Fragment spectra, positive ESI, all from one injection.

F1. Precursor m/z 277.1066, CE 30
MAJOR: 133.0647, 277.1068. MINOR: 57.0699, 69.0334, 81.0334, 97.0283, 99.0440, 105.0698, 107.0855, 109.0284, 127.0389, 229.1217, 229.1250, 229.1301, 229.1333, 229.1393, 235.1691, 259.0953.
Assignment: Composition C15H17O5+; not identified further.
Fragment ions: 57.0699 C4H9+; 69.0334 C4H5O+; 81.0334 C5H5O+; 97.0283 C5H5O2+; 99.0440 C5H7O2+; 105.0698 C8H9+; 107.0855 C8H11+; 109.0284 C6H5O2+; 127.0389 C6H7O3+; 133.0647 C9H9O+; 259.0953 C15H15O4+ (loss of H2O); 277.1068 C15H17O5+ (precursor)

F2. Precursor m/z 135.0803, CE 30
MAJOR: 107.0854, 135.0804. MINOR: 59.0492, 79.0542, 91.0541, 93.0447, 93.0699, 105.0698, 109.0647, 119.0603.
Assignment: Composition C9H11O+; not identified further. Likely class: Benzene and substituted derivatives. Possibly formed in the source.
Fragment ions: 91.0541 C7H7+ (loss of C2H4O); 105.0698 C8H9+ (loss of CH2O); 107.0854 C8H11+ (loss of CO); 109.0647 C7H9O+ (loss of C2H2); 135.0804 C9H11O+ (precursor)

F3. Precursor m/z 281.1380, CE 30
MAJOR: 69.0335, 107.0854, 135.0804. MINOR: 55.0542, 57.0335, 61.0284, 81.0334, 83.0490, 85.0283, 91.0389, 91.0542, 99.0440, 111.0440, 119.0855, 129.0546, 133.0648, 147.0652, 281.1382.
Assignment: Composition C15H21O5+; not identified further.
Fragment ions: 55.0542 C4H7+; 57.0335 C3H5O+; 61.0284 C2H5O2+; 69.0335 C4H5O+; 81.0334 C5H5O+; 83.0490 C5H7O+; 85.0283 C4H5O2+; 91.0389 C3H7O3+; 91.0542 C7H7+; 107.0854 C8H11+; 111.0440 C6H7O2+; 119.0855 C9H11+; 129.0546 C6H9O3+; 133.0648 C9H9O+; 135.0804 C9H11O+; 147.0652 C6H11O4+; 281.1382 C15H21O5+ (precursor)
Structure candidates for C15H22O6 [M+H-H2O]+, most likely first: Cc1ccc(C2OC(CO)C(O)C(C(O)CO)O2)cc1C: 0.27; Cc1ccc(C2OCC(O)C(C(O)C(O)CO)O2)cc1C: 0.09; Cc1ccc(C2OCC(O)C(C(O)C(O)CO)O2)c(C)c1: 0.07; something else: 0.57

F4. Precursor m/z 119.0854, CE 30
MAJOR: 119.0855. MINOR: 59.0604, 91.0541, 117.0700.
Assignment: Composition C9H11+; not identified further. Possibly formed in the source.
Fragment ions: 91.0541 C7H7+ (loss of C2H4); 119.0855 C9H11+ (precursor)

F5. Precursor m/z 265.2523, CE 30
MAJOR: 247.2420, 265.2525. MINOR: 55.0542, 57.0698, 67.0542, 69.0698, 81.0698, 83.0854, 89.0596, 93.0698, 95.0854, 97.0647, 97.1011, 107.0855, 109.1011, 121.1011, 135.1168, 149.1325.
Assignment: Composition C18H33O+; not identified further. Likely class: Fatty Acyls.
Fragment ions: 55.0542 C4H7+; 57.0698 C4H9+; 67.0542 C5H7+; 69.0698 C5H9+; 81.0698 C6H9+; 83.0854 C6H11+; 93.0698 C7H9+; 95.0854 C7H11+; 97.0647 C6H9O+; 97.1011 C7H13+; 107.0855 C8H11+; 109.1011 C8H13+; 121.1011 C9H13+; 135.1168 C10H15+; 149.1325 C11H17+; 247.2420 C18H31+ (loss of H2O); 265.2525 C18H33O+ (precursor)

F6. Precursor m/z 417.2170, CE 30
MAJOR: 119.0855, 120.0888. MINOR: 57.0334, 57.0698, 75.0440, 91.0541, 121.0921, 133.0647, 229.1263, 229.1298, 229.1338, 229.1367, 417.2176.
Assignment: Tentative composition C26H29N2O3+. This ion alone may not settle the call.
Fragment ions: 119.0855 C9H11+; 417.2176 C26H29N2O3+ (precursor)

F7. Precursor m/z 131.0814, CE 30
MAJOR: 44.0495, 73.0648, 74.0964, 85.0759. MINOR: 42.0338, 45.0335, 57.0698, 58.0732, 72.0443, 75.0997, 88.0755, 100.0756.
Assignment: C5H11N2O2+; most likely C5H10N2O2 as [M+H]+. No structure assigned.
Fragment ions: 42.0338 C2H4N+ (loss of C3H7NO2); 44.0495 C2H6N+ (loss of C3H5NO2); 45.0335 C2H5O+ (loss of C3H6N2O); 57.0698 C4H9+ (loss of CH2N2O2); 72.0443 C3H6NO+ (loss of C2H5NO); 73.0648 C4H9O+ (loss of CH2N2O); 85.0759 C4H9N2+ (loss of CH2O2); 88.0755 C4H10NO+ (loss of HNCO)
Structure candidates for C5H10N2O2 [M+H]+, most likely first: piperazine-2-carboxylic acid, O=C(O)C1CNCCN1: 0.16; O=C(O)C1CCCNN1: 0.04; something else: 0.80

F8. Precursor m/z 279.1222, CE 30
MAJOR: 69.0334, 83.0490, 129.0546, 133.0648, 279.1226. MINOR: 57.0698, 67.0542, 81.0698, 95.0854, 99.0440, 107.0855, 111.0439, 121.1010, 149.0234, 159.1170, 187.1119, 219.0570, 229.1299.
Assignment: Composition C15H19O5+; not identified further.
Fragment ions: 57.0698 C4H9+; 67.0542 C5H7+; 69.0334 C4H5O+; 81.0698 C6H9+; 83.0490 C5H7O+; 95.0854 C7H11+; 99.0440 C5H7O2+; 107.0855 C8H11+; 111.0439 C6H7O2+; 121.1010 C9H13+; 129.0546 C6H9O3+; 133.0648 C9H9O+; 149.0234 C8H5O3+; 159.1170 C12H15+; 187.1119 C13H15O+ (loss of C2H4O4); 279.1226 C15H19O5+ (precursor)
